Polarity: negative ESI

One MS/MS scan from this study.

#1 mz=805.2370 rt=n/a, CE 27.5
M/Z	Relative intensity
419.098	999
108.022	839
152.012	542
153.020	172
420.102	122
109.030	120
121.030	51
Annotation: No annotation.
